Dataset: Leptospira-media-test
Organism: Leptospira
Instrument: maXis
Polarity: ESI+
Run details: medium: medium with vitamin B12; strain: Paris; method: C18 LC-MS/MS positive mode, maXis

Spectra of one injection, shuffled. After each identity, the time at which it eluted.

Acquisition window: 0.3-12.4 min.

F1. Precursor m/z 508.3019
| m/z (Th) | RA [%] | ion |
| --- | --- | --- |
| 97.1004 | 5 | C7H13+ |
| 98.9838 | 8 | H4O4P+ |
| 155.0111 | 13 | C3H8O5P+ |
| 247.2474 | 6 |  |
| 265.2544 | 6 |  |
| 339.2894 | 100 | C21H39O3+ (C3H8NO5P lost) |
| 340.2961 | 16 |  |
F2. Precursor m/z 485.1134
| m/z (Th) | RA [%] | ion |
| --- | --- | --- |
| 223.0641 | 6 |  |
| 225.0613 | 11 | C9H9F3N2Na+ |
| 226.0459 | 4 |  |
| 300.0650 | 5 |  |
| 301.0623 | 16 |  |
| 485.1129 | 100 | precursor |
F3. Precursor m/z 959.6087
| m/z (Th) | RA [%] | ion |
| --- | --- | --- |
| 216.0630 | 4 | C5H15NO6P+ |
| 308.2951 | 5 | C20H38NO+ |
| 339.2897 | 65 | C21H39O3+ |
| 340.2936 | 14 |  |
| 419.2552 | 5 |  |
| 462.2984 | 20 |  |
| 463.3031 | 5 |  |
| 480.3089 | 100 |  |
| 481.3129 | 26 |  |
| 482.3160 | 4 |  |
F4. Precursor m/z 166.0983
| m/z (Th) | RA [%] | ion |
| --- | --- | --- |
| 83.0613 | 21 | C4H7N2+ (C4H5NO lost) |
| 84.0652 | 3 |  |
| 107.0596 | 10 | C6H7N2+ (C2H5NO lost) |
| 109.0755 | 5 | C6H9N2+ (C2H3NO lost) |
| 120.0814 | 4 |  |
| 123.0901 | 11 |  |
| 124.0873 | 100 | C6H10N3+ (C2H2O lost) |
| 125.0893 | 14 |  |
| 136.1008 | 3 |  |
| 148.0846 | 9 |  |
| 149.0783 | 3 |  |
| 166.0976 | 6 | precursor |
F5. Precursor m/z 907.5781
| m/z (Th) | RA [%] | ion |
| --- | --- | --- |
| 216.0647 | 7 | C12H10NO3+ |
| 282.2786 | 7 | C18H36NO+ |
| 313.2742 | 84 | C19H37O3+ |
| 314.2761 | 21 |  |
| 315.2808 | 4 |  |
| 393.2406 | 9 |  |
| 436.2828 | 22 |  |
| 437.2871 | 8 |  |
| 454.2936 | 100 |  |
| 455.2955 | 24 |  |
| 456.3030 | 4 |  |
F6. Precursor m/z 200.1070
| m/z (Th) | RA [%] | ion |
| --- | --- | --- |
| 106.0653 | 20 | C7H8N+ (C6H6O lost) |
| 107.0722 | 7 |  |
| 108.0451 | 16 | C6H6NO+ (C7H8 lost) |
| 109.0525 | 100 | C6H7NO+• |
| 110.0540 | 6 |  |
| 153.0720 | 4 |  |
| 154.0737 | 6 |  |
| 155.0808 | 4 |  |
| 165.0730 | 3 |  |
| 167.0766 | 4 |  |
| 174.9750 | 3 |  |
| 185.0853 | 13 |  |
| 198.0921 | 4 |  |
| 200.1071 | 17 | precursor |
F7. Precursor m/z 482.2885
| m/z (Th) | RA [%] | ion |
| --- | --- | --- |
| 98.9829 | 5 |  |
| 109.1019 | 3 |  |
| 155.0102 | 7 | C3H8O5P+ |
| 173.0199 | 7 | C3H10O6P+ |
| 313.2746 | 100 | C19H37O3+ (C3H8NO5P lost) |
| 314.2764 | 20 |  |
| 339.2915 | 12 |  |

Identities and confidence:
F1 (508.3019): Composition C24H47NO8P+; not identified further. RT = 7.1 min
F2 (485.1134): Composition C23H21F3N2NaO3S+; not identified further. Another ion of the same compound would help confirm this. RT = 7.8 min
F3 (959.6087): Composition C46H93N2O14P2+; not identified further. Class: Glycerophospholipids. Estimated probability 0.97. RT = 6.6 min
F4 (166.0983): Ion C8H12N3O+, likely [M+H]+ of C8H11N3O; structure open. RT = 12.2 min.
Possible structures for C8H11N3O [M+H]+ (probability): N-(4,6-dimethylpyrimidin-2-yl)acetamide, CC(=O)Nc1nc(C)cc(C)n1: 0.05; N-(2,5-dimethylpyrimidin-4-yl)acetamide, CC(=O)Nc1nc(C)ncc1C (in silico): 0.05; none of these: 0.90
F5 (907.5781): Composition C42H89N2O14P2+; not identified further. Estimated probability 1.00. RT = 6.5 min
F6 (200.1070): Ion C13H14NO+, likely [M+H]+ of C13H13NO; structure open. Class: Benzene and substituted derivatives. RT = 5.1 min
F7 (482.2885): Composition C22H45NO8P+; not identified further. Estimated probability 0.91. RT = 6.9 min
